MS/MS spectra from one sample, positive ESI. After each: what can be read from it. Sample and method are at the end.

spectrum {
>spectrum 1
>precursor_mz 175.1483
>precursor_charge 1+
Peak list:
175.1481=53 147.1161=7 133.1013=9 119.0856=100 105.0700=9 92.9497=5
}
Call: Ion formula C13H19+; adduct and structure open. Estimated probability 1.00. It comes off at 2.9 min.
Peak formulas, by exact mass: 105.0700 C8H9+ loss of C5H10; 119.0856 C9H11+ loss of C4H8; 133.1013 C10H13+ loss of C3H6; 147.1161 C11H15+ loss of C2H4; 175.1481 C13H19+ precursor
Chance of each structure for C13H20O [M+H-H2O]+: 2,5,5-trimethyl-1,3,6,7-tetrahydronaphthalen-2-ol, CC1(O)CC=C2C(=CCCC2(C)C)C1: 0.12; CC1=CC2=CC(O)CC(C)(C)C2CC1 (in silico): 0.03; something else: 0.85

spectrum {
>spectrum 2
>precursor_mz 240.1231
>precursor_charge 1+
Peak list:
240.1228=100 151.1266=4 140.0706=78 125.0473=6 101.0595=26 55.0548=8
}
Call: Ion formula C12H18NO4+; adduct and structure open. Estimated probability 0.99. It comes off at 1.0 min.
Peak formulas, by exact mass: 55.0548 C4H7+; 101.0595 C5H9O2+; 140.0706 C7H10NO2+; 240.1228 C12H18NO4+ precursor
Chance of each structure for C12H17NO4 [M+H]+: CCc1c(O)c(=O)ccn1CCCCC(=O)O (in silico): 0.17; something else: 0.83

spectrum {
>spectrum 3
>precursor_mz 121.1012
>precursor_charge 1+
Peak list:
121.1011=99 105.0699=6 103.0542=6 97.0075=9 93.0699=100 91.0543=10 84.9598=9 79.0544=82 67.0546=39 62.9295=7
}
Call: Ion formula C9H13+; adduct and structure open. Estimated probability 1.00. It comes off at 2.8 min.
Peak formulas, by exact mass: 67.0546 C5H7+ loss of C4H6; 79.0544 C6H7+ loss of C3H6; 91.0543 C7H7+ loss of C2H6; 93.0699 C7H9+ loss of C2H4; 105.0699 C8H9+ loss of CH4; 121.1011 C9H13+ precursor
Chance of each structure for C9H14O [M+H-H2O]+: cyclonona-2,6-dien-1-ol, OC1C=CCCC=CCC1: 0.06; nona-3,5,7-trien-2-ol, CC=CC=CC=CC(C)O: 0.03; something else: 0.91

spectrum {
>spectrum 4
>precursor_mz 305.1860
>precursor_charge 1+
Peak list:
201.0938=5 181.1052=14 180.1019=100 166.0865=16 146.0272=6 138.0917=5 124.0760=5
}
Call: Ion formula C17H25N2O3+; adduct and structure open. Estimated probability 0.98. It comes off at 3.3 min.
Peak formulas, by exact mass: 124.0760 C7H10NO+; 138.0917 C8H12NO+; 166.0865 C9H12NO2+; 180.1019 C10H14NO2+

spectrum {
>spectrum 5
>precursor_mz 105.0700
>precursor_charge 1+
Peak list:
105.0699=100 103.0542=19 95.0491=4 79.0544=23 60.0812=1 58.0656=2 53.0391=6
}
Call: Ion formula C8H9+; adduct and structure open. Estimated probability 1.00. It comes off at 0.8 min.
Peak formulas, by exact mass: 53.0391 C4H5+ loss of C4H4; 79.0544 C6H7+ loss of C2H2; 105.0699 C8H9+ precursor

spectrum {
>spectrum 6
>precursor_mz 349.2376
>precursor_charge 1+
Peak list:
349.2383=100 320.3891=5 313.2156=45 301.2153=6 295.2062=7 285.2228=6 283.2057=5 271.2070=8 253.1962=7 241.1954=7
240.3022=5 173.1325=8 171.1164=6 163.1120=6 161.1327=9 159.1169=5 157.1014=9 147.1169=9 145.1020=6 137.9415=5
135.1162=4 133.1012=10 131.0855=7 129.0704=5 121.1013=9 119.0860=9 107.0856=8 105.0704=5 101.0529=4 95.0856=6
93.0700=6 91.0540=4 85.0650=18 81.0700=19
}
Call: Ion C21H33O4+, likely [M+H]+ of C21H32O4; structure open. Estimated probability 0.82. It comes off at 3.5 min.
Peak formulas, by exact mass: 81.0700 C6H9+; 85.0650 C5H9O+; 91.0540 C7H7+; 93.0700 C7H9+; 95.0856 C7H11+; 105.0704 C8H9+; 107.0856 C8H11+; 119.0860 C9H11+; 121.1013 C9H13+; 129.0704 C10H9+; 131.0855 C10H11+; 133.1012 C10H13+; 135.1162 C10H15+; 145.1020 C11H13+; 147.1169 C11H15+; 157.1014 C12H13+; 159.1169 C12H15+; 161.1327 C12H17+; 163.1120 C11H15O+; 171.1164 C13H15+; 173.1325 C13H17+; 241.1954 C18H25+; 283.2057 C20H27O+ loss of CH6O3; 295.2062 C21H27O+ loss of 3 H2O; 301.2153 C20H29O2+ loss of CH4O2; 313.2156 C21H29O2+ loss of 2 H2O; 349.2383 C21H33O4+ precursor
Chance of each structure for C21H32O4 [M+H]+: CC(=O)C1CCC2C1(C)CCC1C23CCC2(O)CC(O)CCC12CO3: 0.10; CC(=O)C1CCC2(O)C1(C)CCC1C34CCC(O)CC3CCC12OC4: 0.08; CC(=O)C1CCC2C3CCC4CC(O)C(O)CC4(C)C3C(=O)CC12C: 0.06; CC(=O)C1CCC2C3CC4OCC5(CCC(O)CC45O)C3CCC12C: 0.05; Alfadolone, CC12CC(=O)C3C(CCC4CC(O)CCC43C)C1CCC2C(=O)CO: 0.05; something else: 0.66

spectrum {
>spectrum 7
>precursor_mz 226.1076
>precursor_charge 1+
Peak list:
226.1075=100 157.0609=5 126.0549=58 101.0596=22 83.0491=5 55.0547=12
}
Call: Best ion formula, uncertain: C11H16NO4+. Estimated probability 0.63. It comes off at 0.9 min.
Peak formulas, by exact mass: 55.0547 C4H7+; 83.0491 C5H7O+; 101.0596 C5H9O2+; 126.0549 C6H8NO2+; 226.1075 C11H16NO4+ precursor
Chance of each structure for C11H15NO4 [M+H]+: 5-(3-hydroxy-2-methyl-4-oxo-1-pyridinyl)pentanoic acid, Cc1c(O)c(=O)ccn1CCCCC(=O)O: 0.35; something else: 0.65

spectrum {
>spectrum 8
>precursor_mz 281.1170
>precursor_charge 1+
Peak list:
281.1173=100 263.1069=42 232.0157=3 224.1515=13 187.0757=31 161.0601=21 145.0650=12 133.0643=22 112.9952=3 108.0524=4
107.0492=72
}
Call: Ion formula C18H17O3+; adduct and structure open. Estimated probability 1.00. It comes off at 3.3 min.
Peak formulas, by exact mass: 107.0492 C7H7O+; 133.0643 C9H9O+; 145.0650 C10H9O+; 161.0601 C10H9O2+; 187.0757 C12H11O2+ loss of C6H6O; 263.1069 C18H15O2+ loss of H2O; 281.1173 C18H17O3+ precursor

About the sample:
Organism: Rattus
Mass spectrometer: Q Exactive
Preparation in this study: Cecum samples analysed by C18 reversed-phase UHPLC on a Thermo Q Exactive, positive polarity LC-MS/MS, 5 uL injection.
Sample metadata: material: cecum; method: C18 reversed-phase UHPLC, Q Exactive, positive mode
Study: SEED - Rat Cecum
